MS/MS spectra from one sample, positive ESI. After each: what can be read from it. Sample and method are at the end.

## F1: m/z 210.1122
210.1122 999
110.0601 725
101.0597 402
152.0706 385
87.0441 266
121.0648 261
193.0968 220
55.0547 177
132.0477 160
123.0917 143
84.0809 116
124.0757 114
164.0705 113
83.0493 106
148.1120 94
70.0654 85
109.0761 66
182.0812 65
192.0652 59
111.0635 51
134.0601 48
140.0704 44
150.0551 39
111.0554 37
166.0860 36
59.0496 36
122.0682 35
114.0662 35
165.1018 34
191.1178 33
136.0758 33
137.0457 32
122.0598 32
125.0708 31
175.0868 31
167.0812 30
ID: Ion formula C11H16NO3+; adduct and structure open. Estimated probability 0.92. RT = 0.5 min.
Peaks:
- 210.1122 C11H16NO3+ (precursor)
- 182.0812 C9H12NO3+
- 166.0860 C9H12NO2+
- 164.0705 C9H10NO2+
- 152.0706 C8H10NO2+
- 150.0551 C8H8NO2+
- 148.1120 C10H14N+
- 140.0704 C7H10NO2+
- 136.0758 C8H10NO+
- 134.0601 C8H8NO+
- 124.0757 C7H10NO+
- 122.0598 C7H8NO+
- 121.0648 C8H9O+
- 110.0601 C6H8NO+
- 101.0597 C5H9O2+
- 87.0441 C4H7O2+
- 84.0809 C5H10N+
- 83.0493 C5H7O+
- 70.0654 C4H8N+
- 59.0496 C3H7O+
- 55.0547 C4H7+

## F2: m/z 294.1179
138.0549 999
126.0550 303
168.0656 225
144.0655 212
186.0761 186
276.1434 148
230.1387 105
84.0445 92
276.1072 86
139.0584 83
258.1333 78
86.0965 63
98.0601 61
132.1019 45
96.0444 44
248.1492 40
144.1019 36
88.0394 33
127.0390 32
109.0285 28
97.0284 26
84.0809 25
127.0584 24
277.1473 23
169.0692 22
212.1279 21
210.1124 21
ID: Level 2: N-Acetylmuramic Acid | C11H19NO8 | [M+H]+ | CC(O)=NC1C(O)OC(CO)C(O)C1OC(C)C(=O)O. Compound class: Organooxygen compounds. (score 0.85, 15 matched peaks). RT = 0.4 min.
Peaks:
- 276.1072 C11H18NO7+
- 186.0761 C8H12NO4+
- 168.0656 C8H10NO3+
- 144.0655 C6H10NO3+
- 138.0549 C7H8NO2+
- 127.0390 C6H7O3+
- 126.0550 C6H8NO2+
- 109.0285 C6H5O2+
- 98.0601 C5H8NO+
- 97.0284 C5H5O2+
- 96.0444 C5H6NO+
- 84.0445 C4H6NO+

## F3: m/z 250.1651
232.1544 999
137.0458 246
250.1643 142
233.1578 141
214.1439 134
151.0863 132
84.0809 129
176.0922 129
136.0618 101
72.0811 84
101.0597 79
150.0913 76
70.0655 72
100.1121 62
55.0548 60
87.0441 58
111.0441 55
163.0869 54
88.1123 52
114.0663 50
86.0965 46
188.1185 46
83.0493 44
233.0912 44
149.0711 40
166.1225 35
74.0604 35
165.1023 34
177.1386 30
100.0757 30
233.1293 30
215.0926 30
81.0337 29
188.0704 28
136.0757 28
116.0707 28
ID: C11H24NO5+; most likely C11H23NO5 as [M+H]+. No structure assigned. Class: Organooxygen compounds. Estimated probability 0.92. RT = 0.5 min.
Structure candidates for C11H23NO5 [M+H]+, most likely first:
- 0.24 3-[butyl(methyl)amino]-6-(hydroxymethyl)oxane-2,4,5-triol, CCCCN(C)C1C(O)OC(CO)C(O)C1O
- 0.11 3,4,5,6-tetrahydroxy-2-(pentylamino)hexanal, CCCCCNC(C=O)C(O)C(O)C(O)CO
- 0.04 CCC(C)N(C)C1C(O)OC(CO)C(O)C1O
- 0.61 something else
Peaks:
- 250.1643 C11H24NO5+ (precursor)
- 232.1544 C11H22NO4+
- 214.1439 C11H20NO3+
- 176.0922 C7H14NO4+
- 150.0913 C9H12NO+
- 111.0441 C6H7O2+
- 101.0597 C5H9O2+
- 100.1121 C6H14N+
- 88.1123 C5H14N+
- 87.0441 C4H7O2+
- 86.0965 C5H12N+
- 84.0809 C5H10N+
- 83.0493 C5H7O+
- 72.0811 C4H10N+
- 70.0655 C4H8N+
- 55.0548 C4H7+

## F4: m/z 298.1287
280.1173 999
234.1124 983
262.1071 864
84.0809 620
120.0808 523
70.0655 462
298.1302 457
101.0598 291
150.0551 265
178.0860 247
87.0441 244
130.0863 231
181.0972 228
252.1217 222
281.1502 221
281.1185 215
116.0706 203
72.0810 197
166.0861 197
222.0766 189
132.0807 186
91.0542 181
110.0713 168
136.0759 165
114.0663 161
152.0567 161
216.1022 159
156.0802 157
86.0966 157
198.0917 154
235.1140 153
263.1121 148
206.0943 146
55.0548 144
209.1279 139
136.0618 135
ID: C14H20NO6+; most likely C14H19NO6 as [M+H]+. No structure assigned. Estimated probability 0.94. RT = 0.6 min.
Structure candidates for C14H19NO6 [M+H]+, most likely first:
- 0.15 O=C(O)C(Cc1ccccc1)NCC1(O)OCC(O)C1O
- 0.13 O=C(O)C(Cc1ccccc1)NCC(=O)C(O)C(O)CO
- 0.72 something else
Peaks:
- 298.1302 C14H20NO6+ (precursor)
- 280.1173 C14H18NO5+
- 262.1071 C14H16NO4+
- 252.1217 C13H18NO4+
- 234.1124 C13H16NO3+
- 222.0766 C11H12NO4+
- 216.1022 C13H14NO2+
- 206.0943 C12H14O3+•
- 198.0917 C13H12NO+
- 178.0860 C10H12NO2+
- 166.0861 C9H12NO2+
- 156.0802 C11H10N+
- 150.0551 C8H8NO2+
- 136.0759 C8H10NO+
- 132.0807 C9H10N+
- 130.0863 C6H12NO2+
- 120.0808 C8H10N+
- 116.0706 C5H10NO2+
- 101.0598 C5H9O2+
- 91.0542 C7H7+
- 87.0441 C4H7O2+
- 86.0966 C5H12N+
- 84.0809 C5H10N+
- 72.0810 C4H10N+
- 70.0655 C4H8N+
- 55.0548 C4H7+

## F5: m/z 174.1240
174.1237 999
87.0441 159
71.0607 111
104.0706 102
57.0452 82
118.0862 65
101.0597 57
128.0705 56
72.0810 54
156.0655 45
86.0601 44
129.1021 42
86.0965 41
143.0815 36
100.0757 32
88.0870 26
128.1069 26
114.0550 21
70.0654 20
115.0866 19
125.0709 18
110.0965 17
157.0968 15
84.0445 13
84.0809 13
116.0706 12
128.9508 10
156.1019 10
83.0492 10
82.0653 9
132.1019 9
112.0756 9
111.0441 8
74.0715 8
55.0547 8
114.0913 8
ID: C7H16N3O2+; most likely C7H15N3O2 as [M+H]+. No structure assigned. Class: Carboxylic acids and derivatives. Estimated probability 0.93. RT = 0.4 min.
Structure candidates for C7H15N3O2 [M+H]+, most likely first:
- 0.22 CN=C(NC)NCCCC(=O)O (in silico)
- 0.78 something else
Peaks:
- 174.1237 C7H16N3O2+ (precursor)
- 157.0968 C7H13N2O2+
- 143.0815 C6H11N2O2+
- 132.1019 C6H14NO2+
- 129.1021 C6H13N2O+
- 128.0705 C6H10NO2+
- 125.0709 C6H9N2O+
- 118.0862 C5H12NO2+
- 116.0706 C5H10NO2+
- 115.0866 C5H11N2O+
- 114.0913 C6H12NO+
- 114.0550 C5H8NO2+
- 112.0756 C6H10NO+
- 104.0706 C4H10NO2+
- 101.0597 C5H9O2+
- 100.0757 C5H10NO+
- 88.0870 C3H10N3+
- 87.0441 C4H7O2+
- 86.0965 C5H12N+
- 86.0601 C4H8NO+
- 84.0809 C5H10N+
- 84.0445 C4H6NO+
- 83.0492 C5H7O+
- 82.0653 C5H8N+
- 72.0810 C4H10N+
- 71.0607 C3H7N2+
- 70.0654 C4H8N+
- 57.0452 C2H5N2+
- 55.0547 C4H7+

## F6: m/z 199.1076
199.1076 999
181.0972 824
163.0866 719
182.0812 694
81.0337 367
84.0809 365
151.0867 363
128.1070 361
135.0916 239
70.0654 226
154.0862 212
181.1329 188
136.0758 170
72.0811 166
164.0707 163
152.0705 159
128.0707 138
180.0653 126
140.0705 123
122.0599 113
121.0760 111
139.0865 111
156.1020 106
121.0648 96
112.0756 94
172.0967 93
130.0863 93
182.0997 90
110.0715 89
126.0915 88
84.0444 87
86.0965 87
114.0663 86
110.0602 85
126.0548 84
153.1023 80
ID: Ion formula C9H15N2O3+; adduct and structure open. Estimated probability 0.98. RT = 0.5 min.
Peaks:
- 199.1076 C9H15N2O3+ (precursor)
- 182.0812 C9H12NO3+
- 181.0972 C9H13N2O2+
- 172.0967 C8H14NO3+
- 164.0707 C9H10NO2+
- 163.0866 C9H11N2O+
- 156.1020 C8H14NO2+
- 154.0862 C8H12NO2+
- 153.1023 C8H13N2O+
- 152.0705 C8H10NO2+
- 151.0867 C8H11N2O+
- 140.0705 C7H10NO2+
- 139.0865 C7H11N2O+
- 136.0758 C8H10NO+
- 135.0916 C8H11N2+
- 130.0863 C6H12NO2+
- 128.1070 C7H14NO+
- 128.0707 C6H10NO2+
- 126.0915 C7H12NO+
- 126.0548 C6H8NO2+
- 122.0599 C7H8NO+
- 121.0760 C7H9N2+
- 121.0648 C8H9O+
- 112.0756 C6H10NO+
- 110.0602 C6H8NO+
- 86.0965 C5H12N+
- 84.0809 C5H10N+
- 84.0444 C4H6NO+
- 81.0337 C5H5O+
- 72.0811 C4H10N+
- 70.0654 C4H8N+

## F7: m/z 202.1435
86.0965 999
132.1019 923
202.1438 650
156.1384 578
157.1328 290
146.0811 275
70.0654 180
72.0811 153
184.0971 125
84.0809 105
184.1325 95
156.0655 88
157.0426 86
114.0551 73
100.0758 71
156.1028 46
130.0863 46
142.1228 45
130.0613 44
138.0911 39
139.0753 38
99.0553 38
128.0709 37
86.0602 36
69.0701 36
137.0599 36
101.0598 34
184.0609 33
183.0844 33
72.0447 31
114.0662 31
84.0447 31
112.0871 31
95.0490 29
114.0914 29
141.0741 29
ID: Ion formula C10H20NO3+; adduct and structure open. Class: Carboxylic acids and derivatives. Estimated probability 1.00. RT = 0.5 min.
Peaks:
- 202.1438 C10H20NO3+ (precursor)
- 184.1325 C10H18NO2+
- 156.1384 C9H18NO+
- 156.1028 C8H14NO2+
- 146.0811 C6H12NO3+
- 142.1228 C8H16NO+
- 132.1019 C6H14NO2+
- 130.0863 C6H12NO2+
- 114.0551 C5H8NO2+
- 100.0758 C5H10NO+
- 86.0965 C5H12N+
- 84.0809 C5H10N+
- 72.0811 C4H10N+
- 70.0654 C4H8N+

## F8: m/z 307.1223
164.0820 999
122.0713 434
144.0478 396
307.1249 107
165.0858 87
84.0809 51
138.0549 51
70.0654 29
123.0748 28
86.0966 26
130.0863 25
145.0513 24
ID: C14H19N4O2S+; most likely C14H19N4O2S as [M]+. No structure assigned. Class: Diazines. Estimated probability 0.96. RT = 0.4 min.
Structure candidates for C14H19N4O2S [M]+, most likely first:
- 0.20 CC(=O)Nc1nc(C)ncc1C[n+]1csc(CCO)c1C (in silico)
- 0.09 CC(=O)OCCc1sc[n+](Cc2cnc(C)nc2N)c1C
- 0.03 CC(=O)Nc1ccc(C[n+]2csc(CCO)c2C)c(N)n1
- 0.68 something else
Peaks:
- 307.1249 C14H19N4O2S+ (precursor)
- 164.0820 C8H10N3O+
- 144.0478 C6H10NOS+
- 138.0549 C7H8NO2+
- 122.0713 C6H8N3+
- 84.0809 C5H10N+

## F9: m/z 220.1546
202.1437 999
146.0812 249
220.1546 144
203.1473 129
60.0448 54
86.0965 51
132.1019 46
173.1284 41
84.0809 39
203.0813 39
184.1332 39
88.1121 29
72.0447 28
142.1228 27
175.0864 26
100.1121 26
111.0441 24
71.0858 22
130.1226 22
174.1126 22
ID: C10H22NO4+; most likely C10H21NO4 as [M+H]+. No structure assigned. Estimated probability 0.96. RT = 0.5 min.
Peaks:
- 220.1546 C10H22NO4+ (precursor)
- 202.1437 C10H20NO3+
- 146.0812 C6H12NO3+
- 132.1019 C6H14NO2+
- 86.0965 C5H12N+
- 60.0448 C2H6NO+

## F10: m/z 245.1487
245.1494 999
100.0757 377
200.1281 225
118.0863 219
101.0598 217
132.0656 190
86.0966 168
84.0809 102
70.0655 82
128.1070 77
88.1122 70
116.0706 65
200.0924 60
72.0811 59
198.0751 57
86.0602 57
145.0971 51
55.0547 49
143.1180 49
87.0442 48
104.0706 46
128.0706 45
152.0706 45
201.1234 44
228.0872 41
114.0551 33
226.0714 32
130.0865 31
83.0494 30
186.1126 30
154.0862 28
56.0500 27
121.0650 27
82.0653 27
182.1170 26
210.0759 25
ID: Ion formula C11H21N2O4+; adduct and structure open. Class: Carboxylic acids and derivatives. Estimated probability 1.00. RT = 0.5 min.
Peaks:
- 245.1494 C11H21N2O4+ (precursor)
- 201.1234 C9H17N2O3+
- 200.1281 C10H18NO3+
- 200.0924 C9H14NO4+
- 186.1126 C9H16NO3+
- 182.1170 C10H16NO2+
- 154.0862 C8H12NO2+
- 152.0706 C8H10NO2+
- 145.0971 C6H13N2O2+
- 143.1180 C7H15N2O+
- 132.0656 C5H10NO3+
- 130.0865 C6H12NO2+
- 128.1070 C7H14NO+
- 128.0706 C6H10NO2+
- 121.0650 C8H9O+
- 118.0863 C5H12NO2+
- 116.0706 C5H10NO2+
- 114.0551 C5H8NO2+
- 104.0706 C4H10NO2+
- 101.0598 C5H9O2+
- 100.0757 C5H10NO+
- 88.1122 C5H14N+
- 87.0442 C4H7O2+
- 86.0966 C5H12N+
- 86.0602 C4H8NO+
- 84.0809 C5H10N+
- 83.0494 C5H7O+
- 82.0653 C5H8N+
- 72.0811 C4H10N+
- 70.0655 C4H8N+
- 56.0500 C3H6N+
- 55.0547 C4H7+

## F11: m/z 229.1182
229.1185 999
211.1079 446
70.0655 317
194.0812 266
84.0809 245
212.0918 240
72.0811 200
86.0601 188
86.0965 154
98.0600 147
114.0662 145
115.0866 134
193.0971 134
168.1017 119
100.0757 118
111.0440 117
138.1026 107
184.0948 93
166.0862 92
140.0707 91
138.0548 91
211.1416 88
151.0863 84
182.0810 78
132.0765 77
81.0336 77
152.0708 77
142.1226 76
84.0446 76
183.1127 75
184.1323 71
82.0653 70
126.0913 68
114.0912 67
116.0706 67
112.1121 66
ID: Ion formula C10H17N2O4+; adduct and structure open. Estimated probability 0.99. RT = 0.5 min.
Peaks:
- 229.1185 C10H17N2O4+ (precursor)
- 212.0918 C10H14NO4+
- 211.1079 C10H15N2O3+
- 194.0812 C10H12NO3+
- 193.0971 C10H13N2O2+
- 183.1127 C9H15N2O2+
- 182.0810 C9H12NO3+
- 168.1017 C9H14NO2+
- 166.0862 C9H12NO2+
- 152.0708 C8H10NO2+
- 151.0863 C8H11N2O+
- 142.1226 C8H16NO+
- 140.0707 C7H10NO2+
- 138.0548 C7H8NO2+
- 126.0913 C7H12NO+
- 116.0706 C5H10NO2+
- 115.0866 C5H11N2O+
- 114.0912 C6H12NO+
- 112.1121 C7H14N+
- 111.0440 C6H7O2+
- 100.0757 C5H10NO+
- 98.0600 C5H8NO+
- 86.0965 C5H12N+
- 86.0601 C4H8NO+
- 84.0809 C5H10N+
- 84.0446 C4H6NO+
- 82.0653 C5H8N+
- 81.0336 C5H5O+
- 72.0811 C4H10N+
- 70.0655 C4H8N+

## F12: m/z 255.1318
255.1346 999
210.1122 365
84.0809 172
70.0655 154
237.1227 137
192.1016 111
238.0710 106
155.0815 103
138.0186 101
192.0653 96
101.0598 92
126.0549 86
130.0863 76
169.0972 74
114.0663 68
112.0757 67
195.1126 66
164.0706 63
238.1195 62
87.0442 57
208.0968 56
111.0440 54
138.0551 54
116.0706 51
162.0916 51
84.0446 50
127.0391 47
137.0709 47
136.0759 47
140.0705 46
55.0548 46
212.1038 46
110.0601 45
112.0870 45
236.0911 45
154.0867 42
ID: Ion formula C12H19N2O4+; adduct and structure open. Estimated probability 0.99. RT = 0.5 min.
Peaks:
- 255.1346 C12H19N2O4+ (precursor)
- 237.1227 C12H17N2O3+
- 212.1038 C11H16O4+•
- 210.1122 C11H16NO3+
- 208.0968 C11H14NO3+
- 195.1126 C10H15N2O2+
- 192.1016 C11H14NO2+
- 192.0653 C10H10NO3+
- 169.0972 C8H13N2O2+
- 164.0706 C9H10NO2+
- 162.0916 C10H12NO+
- 155.0815 C7H11N2O2+
- 154.0867 C8H12NO2+
- 140.0705 C7H10NO2+
- 138.0551 C7H8NO2+
- 138.0186 C6H4NO3+
- 137.0709 C7H9N2O+
- 136.0759 C8H10NO+
- 130.0863 C6H12NO2+
- 127.0391 C6H7O3+
- 126.0549 C6H8NO2+
- 116.0706 C5H10NO2+
- 112.0757 C6H10NO+
- 111.0440 C6H7O2+
- 110.0601 C6H8NO+
- 101.0598 C5H9O2+
- 87.0442 C4H7O2+
- 84.0809 C5H10N+
- 84.0446 C4H6NO+
- 70.0655 C4H8N+
- 55.0548 C4H7+

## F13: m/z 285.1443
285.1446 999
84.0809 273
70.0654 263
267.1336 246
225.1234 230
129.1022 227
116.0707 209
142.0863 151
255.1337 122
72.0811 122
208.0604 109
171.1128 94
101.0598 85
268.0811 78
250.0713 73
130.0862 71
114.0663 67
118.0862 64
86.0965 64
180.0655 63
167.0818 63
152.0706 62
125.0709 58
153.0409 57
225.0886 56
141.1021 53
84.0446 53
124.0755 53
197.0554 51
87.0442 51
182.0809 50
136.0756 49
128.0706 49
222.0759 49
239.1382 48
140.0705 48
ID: Ion formula C13H21N2O5+; adduct and structure open. Estimated probability 0.99. RT = 0.4 min.
Peaks:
- 285.1446 C13H21N2O5+ (precursor)
- 267.1336 C13H19N2O4+
- 255.1337 C12H19N2O4+
- 239.1382 C12H19N2O3+
- 225.1234 C11H17N2O3+
- 222.0759 C11H12NO4+
- 208.0604 C10H10NO4+
- 197.0554 C8H9N2O4+
- 182.0809 C9H12NO3+
- 180.0655 C9H10NO3+
- 171.1128 C8H15N2O2+
- 167.0818 C8H11N2O2+
- 152.0706 C8H10NO2+
- 142.0863 C7H12NO2+
- 141.1021 C7H13N2O+
- 140.0705 C7H10NO2+
- 136.0756 C8H10NO+
- 130.0862 C6H12NO2+
- 129.1022 C6H13N2O+
- 128.0706 C6H10NO2+
- 125.0709 C6H9N2O+
- 124.0755 C7H10NO+
- 118.0862 C5H12NO2+
- 116.0707 C5H10NO2+
- 101.0598 C5H9O2+
- 87.0442 C4H7O2+
- 86.0965 C5H12N+
- 84.0809 C5H10N+
- 84.0446 C4H6NO+
- 72.0811 C4H10N+
- 70.0654 C4H8N+

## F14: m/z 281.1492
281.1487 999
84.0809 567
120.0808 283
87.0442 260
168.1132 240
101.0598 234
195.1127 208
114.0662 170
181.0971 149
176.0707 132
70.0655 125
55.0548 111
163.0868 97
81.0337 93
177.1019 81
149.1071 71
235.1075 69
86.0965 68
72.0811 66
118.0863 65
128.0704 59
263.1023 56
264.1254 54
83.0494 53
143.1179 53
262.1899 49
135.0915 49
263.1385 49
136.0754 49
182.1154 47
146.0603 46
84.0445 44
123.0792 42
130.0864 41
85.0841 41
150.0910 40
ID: Ion formula C14H21N2O4+; adduct and structure open. Estimated probability 0.99. RT = 0.5 min.
Peaks:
- 281.1487 C14H21N2O4+ (precursor)
- 263.1385 C14H19N2O3+
- 235.1075 C12H15N2O3+
- 195.1127 C10H15N2O2+
- 181.0971 C9H13N2O2+
- 177.1019 C10H13N2O+
- 176.0707 C10H10NO2+
- 163.0868 C9H11N2O+
- 150.0910 C9H12NO+
- 149.1071 C9H13N2+
- 146.0603 C9H8NO+
- 143.1179 C7H15N2O+
- 136.0754 C8H10NO+
- 135.0915 C8H11N2+
- 130.0864 C6H12NO2+
- 128.0704 C6H10NO2+
- 120.0808 C8H10N+
- 118.0863 C5H12NO2+
- 101.0598 C5H9O2+
- 87.0442 C4H7O2+
- 86.0965 C5H12N+
- 84.0809 C5H10N+
- 84.0445 C4H6NO+
- 83.0494 C5H7O+
- 81.0337 C5H5O+
- 72.0811 C4H10N+
- 70.0655 C4H8N+
- 55.0548 C4H7+

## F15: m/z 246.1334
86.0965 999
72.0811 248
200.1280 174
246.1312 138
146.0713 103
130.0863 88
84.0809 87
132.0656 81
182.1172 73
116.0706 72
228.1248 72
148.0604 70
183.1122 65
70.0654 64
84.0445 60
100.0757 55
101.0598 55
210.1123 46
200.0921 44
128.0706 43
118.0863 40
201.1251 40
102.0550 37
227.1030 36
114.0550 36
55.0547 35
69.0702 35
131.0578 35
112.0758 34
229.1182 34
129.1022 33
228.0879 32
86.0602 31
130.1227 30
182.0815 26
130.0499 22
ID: Ion formula C11H20NO5+; adduct and structure open. Class: Carboxylic acids and derivatives. Estimated probability 1.00. RT = 0.4 min.
Peaks:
- 246.1312 C11H20NO5+ (precursor)
- 210.1123 C11H16NO3+
- 200.1280 C10H18NO3+
- 200.0921 C9H14NO4+
- 182.1172 C10H16NO2+
- 148.0604 C5H10NO4+
- 132.0656 C5H10NO3+
- 130.0863 C6H12NO2+
- 128.0706 C6H10NO2+
- 118.0863 C5H12NO2+
- 116.0706 C5H10NO2+
- 101.0598 C5H9O2+
- 100.0757 C5H10NO+
- 86.0965 C5H12N+
- 84.0809 C5H10N+
- 84.0445 C4H6NO+
- 72.0811 C4H10N+
- 70.0654 C4H8N+

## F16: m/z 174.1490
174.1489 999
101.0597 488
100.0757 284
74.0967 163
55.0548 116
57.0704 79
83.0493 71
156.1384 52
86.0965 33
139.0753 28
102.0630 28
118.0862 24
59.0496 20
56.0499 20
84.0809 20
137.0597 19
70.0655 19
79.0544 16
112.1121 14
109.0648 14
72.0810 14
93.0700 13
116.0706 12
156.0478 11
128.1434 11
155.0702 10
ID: Level 3: related to the [M+H]+ ion of 4-aminovaleric acid betaine, CC(CCC(=O)[O-])[N+](C)(C)C, with +CH2 (+14.0157 Da). Likely C9H19NO2, observed as [M+H]+. The formula is firmer than the structure. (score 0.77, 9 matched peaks). RT = 0.6 min.
Peaks:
- 174.1489 C9H20NO2+ (precursor)
- 101.0597 C5H9O2+
- 100.0757 C5H10NO+
- 83.0493 C5H7O+
- 74.0967 C4H12N+
- 59.0496 C3H7O+
- 57.0704 C4H9+
- 55.0548 C4H7+

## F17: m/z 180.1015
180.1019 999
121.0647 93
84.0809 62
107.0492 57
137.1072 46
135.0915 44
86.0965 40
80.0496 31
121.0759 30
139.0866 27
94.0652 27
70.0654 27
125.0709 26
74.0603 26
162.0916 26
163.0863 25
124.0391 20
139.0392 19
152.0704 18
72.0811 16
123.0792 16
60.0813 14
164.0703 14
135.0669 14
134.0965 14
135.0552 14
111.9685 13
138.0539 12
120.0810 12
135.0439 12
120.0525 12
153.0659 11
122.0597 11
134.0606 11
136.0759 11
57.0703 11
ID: Ion formula C10H14NO2+; adduct and structure open. Estimated probability 0.99. RT = 0.5 min.
Peaks:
- 180.1019 C10H14NO2+ (precursor)
- 164.0703 C9H10NO2+
- 162.0916 C10H12NO+
- 152.0704 C8H10NO2+
- 136.0759 C8H10NO+
- 135.0669 C8H9NO+•
- 135.0439 C8H7O2+
- 134.0965 C9H12N+
- 134.0606 C8H8NO+
- 124.0391 C6H6NO2+
- 122.0597 C7H8NO+
- 121.0647 C8H9O+
- 120.0810 C8H10N+
- 107.0492 C7H7O+
- 94.0652 C6H8N+
- 84.0809 C5H10N+
- 80.0496 C5H6N+
- 74.0603 C3H8NO+
- 72.0811 C4H10N+
- 70.0654 C4H8N+
- 60.0813 C3H10N+
- 57.0703 C4H9+

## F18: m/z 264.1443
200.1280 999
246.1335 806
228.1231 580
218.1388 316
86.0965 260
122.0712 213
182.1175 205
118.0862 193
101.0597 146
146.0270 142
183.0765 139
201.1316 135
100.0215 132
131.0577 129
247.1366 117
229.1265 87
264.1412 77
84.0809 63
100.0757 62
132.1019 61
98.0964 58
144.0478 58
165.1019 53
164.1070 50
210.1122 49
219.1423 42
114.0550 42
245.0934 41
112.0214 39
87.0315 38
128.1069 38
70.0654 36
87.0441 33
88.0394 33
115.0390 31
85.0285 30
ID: C11H22NO6+; most likely C11H21NO6 as [M+H]+. No structure assigned. Estimated probability 0.97. RT = 0.4 min.
Structure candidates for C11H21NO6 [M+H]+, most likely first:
- 0.19 CC(C)CC(NCC(=O)C(O)C(O)CO)C(=O)O
- 0.06 CC(C)CC(NCC1(O)OCC(O)C1O)C(=O)O (in silico)
- 0.75 something else
Peaks:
- 264.1412 C11H22NO6+ (precursor)
- 246.1335 C11H20NO5+
- 228.1231 C11H18NO4+
- 218.1388 C10H20NO4+
- 210.1122 C11H16NO3+
- 200.1280 C10H18NO3+
- 182.1175 C10H16NO2+
- 164.1070 C10H14NO+
- 132.1019 C6H14NO2+
- 118.0862 C5H12NO2+
- 114.0550 C5H8NO2+
- 101.0597 C5H9O2+
- 100.0757 C5H10NO+
- 98.0964 C6H12N+
- 86.0965 C5H12N+
- 84.0809 C5H10N+

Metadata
Source: Mus musculus
MS platform: Q Exactive
Preparation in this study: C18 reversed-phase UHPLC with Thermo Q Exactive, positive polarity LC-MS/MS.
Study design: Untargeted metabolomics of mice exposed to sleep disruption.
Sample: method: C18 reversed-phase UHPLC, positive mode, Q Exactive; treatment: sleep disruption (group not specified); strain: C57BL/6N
Dataset: ONR MouseStudy
Keywords: Sleep disruption
